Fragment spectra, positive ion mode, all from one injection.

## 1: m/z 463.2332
(107.0494; 1000) C7H7O+
(121.0631; 108)
(131.0490; 309) C9H7O+
(133.0650; 137) C9H9O+
(145.0649; 188) C10H9O+
(147.0825; 271)
(157.0629; 109)
(173.0604; 277) C11H9O2+
(173.0965; 178) C12H13O+
(184.0873; 120)
(187.1136; 170)
(213.1286; 188) C15H17O+
(307.1692; 117)
(463.2342; 178) C25H35O8+ (precursor)
Annotation: Tentative: 2-[1,7-bis(4-hydroxyphenyl)heptan-3-yloxy]-6-(hydroxymethyl)oxane-3,4,5-triol (C25H34O8, [M+H]+), OCC1OC(OC(CCCCc2ccc(O)cc2)CCc2ccc(O)cc2)C(O)C(O)C1O, or a close isomer. Belongs to Phenylpropanoids and polyketides / Diarylheptanoids. RT 3.8 min.

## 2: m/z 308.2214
(94.0642; 224) C6H8N+
(122.0598; 772) C7H8NO+
(123.0670; 692) C7H9NO+•
(135.0645; 125)
(136.0747; 696) C8H10NO+
(150.0917; 188) C9H12NO+
(164.1066; 145) C10H14NO+
(179.1319; 410)
(192.1372; 441) C12H18NO+
(218.1498; 168)
(262.2155; 273) C17H28NO+ (loss of CH2O2)
(263.2175; 170)
(290.2101; 1000) C18H28NO2+ (loss of H2O)
(308.2220; 777) C18H30NO3+ (precursor)
Annotation: Ion C18H30NO3+, likely [M+H]+ of C18H29NO3; structure open. Class: Pyridines and derivatives. Estimated probability 0.96. RT 3.9 min.

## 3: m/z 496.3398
(96.0158; 51)
(104.1076; 242) C5H14NO+
(125.0004; 230) C2H6O4P+
(136.1187; 52)
(166.0644; 228) C12H8N+
(184.0735; 1000) C5H15NO4P+
(185.0777; 82)
(252.1316; 52)
(313.2814; 117)
(314.2775; 67)
(361.3008; 55)
(478.3297; 110) C24H49NO6P+ (loss of H2O)
(479.3279; 52)
(496.3399; 136) C24H51NO7P+ (precursor)
Annotation: LPC 16:0, C24H50NO7P, [M+H]+; lysophosphatidylcholine by its class-specific fragments. RT 5.6 min.

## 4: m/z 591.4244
(95.0870; 43)
(107.0484; 44) C7H7O+
(107.0818; 47)
(133.1040; 41)
(159.1169; 39)
(177.1609; 52)
(317.1704; 112)
(318.1735; 64)
(393.3462; 55)
(411.3618; 1000) C29H47O+
(412.3638; 344)
(413.3719; 91)
(429.3735; 38)
(589.4083; 92)
Annotation: Ion formula C35H59O7+; adduct and structure open. Estimated probability 0.96. RT 6.8 min.

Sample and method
Study organism: Homo sapiens
Acquired on: maXis
Preparation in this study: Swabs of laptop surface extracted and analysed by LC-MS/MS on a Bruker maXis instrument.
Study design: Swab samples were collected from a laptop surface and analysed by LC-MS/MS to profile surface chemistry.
Sample: setting: laptop surface; material: laptop surface swab
Project: laptop v3
Tags: Laptop
